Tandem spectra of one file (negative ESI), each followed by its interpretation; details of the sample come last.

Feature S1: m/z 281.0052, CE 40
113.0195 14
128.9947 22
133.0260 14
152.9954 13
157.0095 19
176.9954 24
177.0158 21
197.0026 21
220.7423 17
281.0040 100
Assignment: Composition C8H4F7O3-; not identified further. This ion alone may not settle the call. (p = 0.97). Retention 326 s.

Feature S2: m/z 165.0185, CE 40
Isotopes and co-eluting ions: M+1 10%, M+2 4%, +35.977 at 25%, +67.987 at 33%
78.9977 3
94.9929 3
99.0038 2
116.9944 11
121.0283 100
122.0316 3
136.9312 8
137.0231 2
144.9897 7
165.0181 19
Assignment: C8H5O4-; most likely C8H6O4 as [M-H]-. No structure assigned. (p = 0.90). Retention 327 s.
Possible structures for C8H6O4 [M-H]- (probability): Terephthalic acid, O=C(O)c1ccc(C(=O)O)cc1 0.27; something else 0.73

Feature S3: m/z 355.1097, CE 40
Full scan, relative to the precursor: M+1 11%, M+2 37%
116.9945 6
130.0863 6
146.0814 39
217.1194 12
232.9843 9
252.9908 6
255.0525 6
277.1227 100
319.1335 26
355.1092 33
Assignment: C13H24ClN2O5S-; most likely C13H24N2O5S as [M+Cl]-. No structure assigned. Class: Carboxylic acids and derivatives. This ion alone may not settle the call. (p = 0.93). Retention 332 s.

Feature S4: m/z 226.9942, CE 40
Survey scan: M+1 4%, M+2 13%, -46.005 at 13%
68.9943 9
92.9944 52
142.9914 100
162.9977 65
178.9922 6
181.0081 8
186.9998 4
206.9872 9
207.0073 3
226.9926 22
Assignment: Composition C5H2F7O2-; not identified further. (p = 0.97). Retention 334 s.

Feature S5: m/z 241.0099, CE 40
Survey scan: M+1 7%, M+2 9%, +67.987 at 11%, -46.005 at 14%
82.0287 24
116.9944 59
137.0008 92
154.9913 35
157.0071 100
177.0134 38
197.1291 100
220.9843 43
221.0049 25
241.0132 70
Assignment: Fragments: 157.0071 C5H2F5-, 137.0008 C5HF4-. Composition C6H4F7O2-; not identified further. (p = 1.00). Retention 335 s.

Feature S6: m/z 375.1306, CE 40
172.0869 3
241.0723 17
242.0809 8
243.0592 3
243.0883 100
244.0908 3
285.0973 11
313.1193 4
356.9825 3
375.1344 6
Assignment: Assigned ions: 285.0973 C14H13N4O3-, 243.0883 C12H11N4O2-, 241.0723 C12H9N4O2-. C17H19N4O6-; most likely C17H20N4O6 as [M-H]-. No structure assigned. (p = 0.91). Retention 337 s.

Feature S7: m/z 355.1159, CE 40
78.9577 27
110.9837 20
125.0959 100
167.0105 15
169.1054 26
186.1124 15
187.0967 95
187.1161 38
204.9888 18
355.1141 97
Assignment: Peaks explained: 187.0967 C9H15O4-, 167.0105 C4H8O5P-, 125.0959 C8H13O-, 110.9837 CH4O4P-, 78.9577 O3P-. C13H24O9P-; most likely C13H25O9P as [M-H]-. No structure assigned. Class: Glycerophospholipids. (p = 0.93). Retention 340 s.
Possible structures for C13H25O9P [M-H]- (probability): COP(=O)(O)OCC(O)COC(=O)CCCCCCCC(=O)O (in silico) 0.07; COP(=O)(O)OCC(CO)OC(=O)CCCCCCCC(=O)O (in silico) 0.03; something else 0.90

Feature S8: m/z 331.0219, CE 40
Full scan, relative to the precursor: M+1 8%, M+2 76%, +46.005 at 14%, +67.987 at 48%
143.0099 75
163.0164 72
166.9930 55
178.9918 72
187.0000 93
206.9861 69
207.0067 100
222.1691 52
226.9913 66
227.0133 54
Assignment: Not annotated. Retention 341 s.

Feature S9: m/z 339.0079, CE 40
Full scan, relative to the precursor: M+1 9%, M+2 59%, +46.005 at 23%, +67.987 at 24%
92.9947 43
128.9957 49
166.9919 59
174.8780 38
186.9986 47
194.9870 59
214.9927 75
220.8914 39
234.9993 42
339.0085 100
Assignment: Fragment formulas: 234.9993 C7H8O7P-, 194.9870 C2H6F2O6P-, 166.9919 CH6F2O5P-, 92.9947 C3F3-. The ion is best explained as C8H11F3O9P-. Retention 348 s.

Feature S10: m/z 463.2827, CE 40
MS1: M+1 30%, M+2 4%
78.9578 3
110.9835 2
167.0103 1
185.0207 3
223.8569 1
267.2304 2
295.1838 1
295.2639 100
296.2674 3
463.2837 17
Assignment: C23H44O7P-; most likely C23H45O7P as [M-H]-. No structure assigned. Class: Glycerophospholipids. (p = 0.94). Retention 350 s.

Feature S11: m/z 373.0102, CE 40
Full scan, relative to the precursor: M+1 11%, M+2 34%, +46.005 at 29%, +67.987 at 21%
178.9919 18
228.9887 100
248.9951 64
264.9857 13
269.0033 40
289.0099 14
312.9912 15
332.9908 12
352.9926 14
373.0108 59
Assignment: No confident match or formula. Retention 355 s.

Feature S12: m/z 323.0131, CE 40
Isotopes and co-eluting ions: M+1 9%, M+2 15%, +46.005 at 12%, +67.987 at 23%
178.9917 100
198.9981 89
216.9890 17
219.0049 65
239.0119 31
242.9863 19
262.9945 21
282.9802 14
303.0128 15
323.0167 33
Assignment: Fragments: 282.9802 C5H7F3O8P-, 216.9890 C7H6O6P-, 198.9981 C2H7F3O5P-, 178.9917 C2H6F2O5P-. Level 4: C8H11F3O8P-. Retention 356 s.

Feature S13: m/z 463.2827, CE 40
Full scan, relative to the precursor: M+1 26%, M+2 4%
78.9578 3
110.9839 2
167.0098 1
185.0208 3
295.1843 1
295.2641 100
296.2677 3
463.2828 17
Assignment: C23H44O7P-; most likely C23H45O7P as [M-H]-. No structure assigned. (p = 0.94). Retention 361 s.

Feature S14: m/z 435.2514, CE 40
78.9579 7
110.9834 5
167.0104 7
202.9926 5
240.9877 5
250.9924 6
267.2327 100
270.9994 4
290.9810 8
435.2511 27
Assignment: Peaks explained: 267.2327 C17H31O2-, 167.0104 C4H8O5P-, 78.9579 O3P-. C21H40O7P-; most likely C21H41O7P as [M-H]-. No structure assigned. (p = 0.96). Retention 369 s.
Possible structures for C21H41O7P [M-H]- (probability): CCCCCCCC=CCCCCCCCC(=O)OCC(O)COP(=O)(O)OC (in silico) 0.13; something else 0.87

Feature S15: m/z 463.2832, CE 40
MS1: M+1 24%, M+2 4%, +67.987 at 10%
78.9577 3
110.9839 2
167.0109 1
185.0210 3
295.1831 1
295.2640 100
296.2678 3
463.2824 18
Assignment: C23H44O7P-; most likely C23H45O7P as [M-H]-. No structure assigned. (p = 0.94). Retention 371 s.

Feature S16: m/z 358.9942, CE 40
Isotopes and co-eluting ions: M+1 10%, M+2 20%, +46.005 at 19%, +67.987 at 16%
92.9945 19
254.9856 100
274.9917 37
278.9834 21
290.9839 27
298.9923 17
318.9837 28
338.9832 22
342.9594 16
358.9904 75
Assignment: Unknown. Retention 373 s.

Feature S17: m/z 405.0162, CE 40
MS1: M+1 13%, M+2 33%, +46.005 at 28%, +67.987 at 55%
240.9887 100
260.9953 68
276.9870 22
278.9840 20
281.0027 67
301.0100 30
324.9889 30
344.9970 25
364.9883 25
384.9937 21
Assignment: Unassigned. Retention 380 s.

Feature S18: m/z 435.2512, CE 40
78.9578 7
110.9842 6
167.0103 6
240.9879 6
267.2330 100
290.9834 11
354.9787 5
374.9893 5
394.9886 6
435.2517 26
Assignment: Peaks explained: 267.2330 C17H31O2-, 167.0103 C4H8O5P-, 78.9578 O3P-. C21H40O7P-; most likely C21H41O7P as [M-H]-. No structure assigned. Class: Glycerophospholipids. (p = 0.95). Retention 380 s.
Possible structures for C21H41O7P [M-H]- (probability): CCCCCCCC=CCCCCCCCC(=O)OCC(O)COP(=O)(O)OC (in silico) 0.13; something else 0.87

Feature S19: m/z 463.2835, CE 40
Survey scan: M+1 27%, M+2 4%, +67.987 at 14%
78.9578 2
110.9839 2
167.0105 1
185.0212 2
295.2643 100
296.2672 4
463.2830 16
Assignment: C23H44O7P-; most likely C23H45O7P as [M-H]-. No structure assigned. Class: Glycerophospholipids. (p = 0.94). Retention 391 s.

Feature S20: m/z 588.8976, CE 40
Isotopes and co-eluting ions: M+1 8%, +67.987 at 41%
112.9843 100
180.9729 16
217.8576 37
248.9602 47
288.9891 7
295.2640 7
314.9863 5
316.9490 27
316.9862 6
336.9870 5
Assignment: Unassigned. Retention 397 s.

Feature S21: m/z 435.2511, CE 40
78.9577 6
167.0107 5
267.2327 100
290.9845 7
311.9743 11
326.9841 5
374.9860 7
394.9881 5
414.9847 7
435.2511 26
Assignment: Fragment formulas: 267.2327 C17H31O2-, 167.0107 C4H8O5P-, 78.9577 O3P-. C21H40O7P-; most likely C21H41O7P as [M-H]-. No structure assigned. (p = 0.93). Retention 400 s.
Possible structures for C21H41O7P [M-H]- (probability): CCCCCCCC=CCCCCCCCC(=O)OCC(O)COP(=O)(O)OC (in silico) 0.13; something else 0.87

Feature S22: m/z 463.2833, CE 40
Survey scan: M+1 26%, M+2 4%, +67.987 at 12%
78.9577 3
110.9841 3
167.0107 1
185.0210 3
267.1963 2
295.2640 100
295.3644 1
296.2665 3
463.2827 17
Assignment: C23H44O7P-; most likely C23H45O7P as [M-H]-. No structure assigned. Class: Glycerophospholipids. (p = 0.94). Retention 402 s.

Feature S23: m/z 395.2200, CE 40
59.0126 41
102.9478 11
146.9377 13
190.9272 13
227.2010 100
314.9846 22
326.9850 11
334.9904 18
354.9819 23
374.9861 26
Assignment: Fragments: 227.2010 C14H27O2-, 59.0126 C2H3O2-. C18H36O7P-; most likely C18H37O7P as [M-H]-. No structure assigned. Class: Glycerophospholipids. (p = 0.92). Retention 412 s.
Possible structures for C18H37O7P [M-H]- (probability): (2-methoxy-3-phosphonooxypropyl) tetradecanoate, CCCCCCCCCCCCCC(=O)OCC(COP(=O)(O)O)OC 0.11; CCCCCCCCCCCCCC(=O)OCC(O)COP(=O)(O)OC (in silico) 0.09; CCCCCCCCCCCCCC(=O)OC(CO)COP(=O)(O)OC (in silico) 0.03; something else 0.77

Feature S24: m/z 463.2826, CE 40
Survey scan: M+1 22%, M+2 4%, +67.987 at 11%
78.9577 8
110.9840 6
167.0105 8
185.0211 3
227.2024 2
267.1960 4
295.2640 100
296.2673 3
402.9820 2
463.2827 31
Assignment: Fragments: 295.2640 C19H35O2-, 167.0105 C4H8O5P-. C23H44O7P-; most likely C23H45O7P as [M-H]-. No structure assigned. Class: Glycerophospholipids. (p = 0.94). Retention 422 s.

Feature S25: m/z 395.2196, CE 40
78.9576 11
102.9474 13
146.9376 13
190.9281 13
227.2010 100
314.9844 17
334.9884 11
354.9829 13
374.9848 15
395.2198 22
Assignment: Fragments: 227.2010 C14H27O2-, 78.9576 O3P-. C18H36O7P-; most likely C18H37O7P as [M-H]-. No structure assigned. Class: Glycerophospholipids. (p = 0.94). Retention 423 s.
Possible structures for C18H37O7P [M-H]- (probability): (2-methoxy-3-phosphonooxypropyl) tetradecanoate, CCCCCCCCCCCCCC(=O)OCC(COP(=O)(O)O)OC 0.11; CCCCCCCCCCCCCC(=O)OCC(O)COP(=O)(O)OC (in silico) 0.09; CCCCCCCCCCCCCC(=O)OC(CO)COP(=O)(O)OC (in silico) 0.03; something else 0.77

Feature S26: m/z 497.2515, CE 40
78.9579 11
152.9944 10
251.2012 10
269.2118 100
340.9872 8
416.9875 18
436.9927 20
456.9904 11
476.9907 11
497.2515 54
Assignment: Assigned ions: 269.2118 C16H29O3-, 78.9579 O3P-. Composition C22H42O10P-; not identified further. Class: Glycerophospholipids. (p = 0.95). Retention 428 s.

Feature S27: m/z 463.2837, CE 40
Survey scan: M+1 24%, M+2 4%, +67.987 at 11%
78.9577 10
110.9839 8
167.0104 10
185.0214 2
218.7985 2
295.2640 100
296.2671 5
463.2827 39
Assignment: Main product ions: 295.2640 C19H35O2-, 167.0104 C4H8O5P-, 110.9839 CH4O4P-, 78.9577 O3P-. C23H44O7P-; most likely C23H45O7P as [M-H]-. No structure assigned. Class: Glycerophospholipids. (p = 0.94). Retention 429 s.

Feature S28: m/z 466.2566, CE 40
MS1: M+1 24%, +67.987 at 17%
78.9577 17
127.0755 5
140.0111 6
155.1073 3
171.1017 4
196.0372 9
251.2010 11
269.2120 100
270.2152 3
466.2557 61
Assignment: Assigned ions: 269.2120 C16H29O3-, 251.2010 C16H27O2-, 78.9577 O3P-. Composition C21H41NO8P-; not identified further. Class: Glycerophospholipids. (p = 0.99). Retention 431 s.

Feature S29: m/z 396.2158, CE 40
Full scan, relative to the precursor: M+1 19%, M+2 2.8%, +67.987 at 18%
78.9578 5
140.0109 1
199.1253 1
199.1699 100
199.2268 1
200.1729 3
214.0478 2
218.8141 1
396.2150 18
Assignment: LPE 12:0, C17H36NO7P, [M-H]-; lysophosphatidylethanolamine by its class-specific fragments. Retention 447 s.

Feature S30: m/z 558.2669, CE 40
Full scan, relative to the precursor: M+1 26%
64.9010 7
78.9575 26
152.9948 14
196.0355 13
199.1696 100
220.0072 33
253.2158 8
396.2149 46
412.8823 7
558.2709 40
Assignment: Unassigned. Retention 450 s.

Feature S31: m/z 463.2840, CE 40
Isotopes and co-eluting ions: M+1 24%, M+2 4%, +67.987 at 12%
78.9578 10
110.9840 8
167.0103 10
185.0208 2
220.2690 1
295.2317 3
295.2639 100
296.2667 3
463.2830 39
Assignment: Peaks explained: 295.2639 C19H35O2-, 167.0103 C4H8O5P-, 110.9840 CH4O4P-, 78.9578 O3P-. C23H44O7P-; most likely C23H45O7P as [M-H]-. No structure assigned. Class: Glycerophospholipids. (p = 0.94). Retention 450 s.

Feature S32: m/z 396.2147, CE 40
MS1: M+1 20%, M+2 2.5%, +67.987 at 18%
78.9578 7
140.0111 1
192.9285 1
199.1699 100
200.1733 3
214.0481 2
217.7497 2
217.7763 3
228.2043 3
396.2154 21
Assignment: Assigned ions: 199.1699 C12H23O2-, 78.9578 O3P-. lysophosphatidylethanolamine; LPE 12:0; C17H36NO7P; [M-H]-. Branching and the place of the chain on the backbone are not determined. Possibly an in-source product of S30. Retention 450 s.

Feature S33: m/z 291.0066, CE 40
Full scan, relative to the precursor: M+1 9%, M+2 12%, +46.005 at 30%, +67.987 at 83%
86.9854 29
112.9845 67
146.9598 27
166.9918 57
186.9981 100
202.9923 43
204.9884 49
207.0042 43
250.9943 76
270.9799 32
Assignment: Unassigned. Retention 451 s.

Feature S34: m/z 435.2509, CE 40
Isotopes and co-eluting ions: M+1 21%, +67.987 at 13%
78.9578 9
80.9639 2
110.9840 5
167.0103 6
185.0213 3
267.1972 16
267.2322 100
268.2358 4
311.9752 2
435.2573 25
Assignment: Assigned ions: 267.2322 C17H31O2-, 167.0103 C4H8O5P-, 110.9840 CH4O4P-, 78.9578 O3P-. [M-H]- of LPA 18:1, C21H41O7P. (p = 0.93). Retention 452 s.

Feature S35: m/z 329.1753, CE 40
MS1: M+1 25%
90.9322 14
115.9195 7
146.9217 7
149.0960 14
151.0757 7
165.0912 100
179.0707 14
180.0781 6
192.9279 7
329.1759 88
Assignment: Peaks explained: 179.0707 C10H11O3-, 165.0912 C10H13O2-, 151.0757 C9H11O2-, 149.0960 C10H13O-. C20H25O4-; most likely C20H26O4 as [M-H]-. No structure assigned. (p = 0.99). Retention 453 s.

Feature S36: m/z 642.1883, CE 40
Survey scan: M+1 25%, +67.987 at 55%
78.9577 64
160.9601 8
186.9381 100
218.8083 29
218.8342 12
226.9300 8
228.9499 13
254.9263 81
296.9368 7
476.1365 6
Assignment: Not annotated. Retention 454 s.

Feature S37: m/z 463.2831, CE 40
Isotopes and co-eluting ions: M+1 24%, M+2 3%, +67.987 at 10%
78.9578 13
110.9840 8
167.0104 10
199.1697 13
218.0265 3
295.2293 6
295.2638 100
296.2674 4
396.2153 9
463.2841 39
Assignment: Fragments: 295.2638 C19H35O2-, 199.1697 C12H23O2-, 167.0104 C4H8O5P-, 78.9578 O3P-. C23H44O7P-; most likely C23H45O7P as [M-H]-. No structure assigned. Class: Glycerophospholipids. (p = 0.92). Retention 457 s.

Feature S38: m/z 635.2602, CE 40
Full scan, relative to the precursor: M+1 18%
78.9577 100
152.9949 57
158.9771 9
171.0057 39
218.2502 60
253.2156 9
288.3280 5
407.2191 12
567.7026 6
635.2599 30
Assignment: No annotation. Retention 461 s.

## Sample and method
Species: Edwardsiella tarda
MS platform: Agilent 6470A
Time: 5 h
Strain: ATCC 15947
Material: Bacterial cells
Treatment: control (no arginine)
Medium: M9 minimal medium
Run details: sample source: Wild-type
Project: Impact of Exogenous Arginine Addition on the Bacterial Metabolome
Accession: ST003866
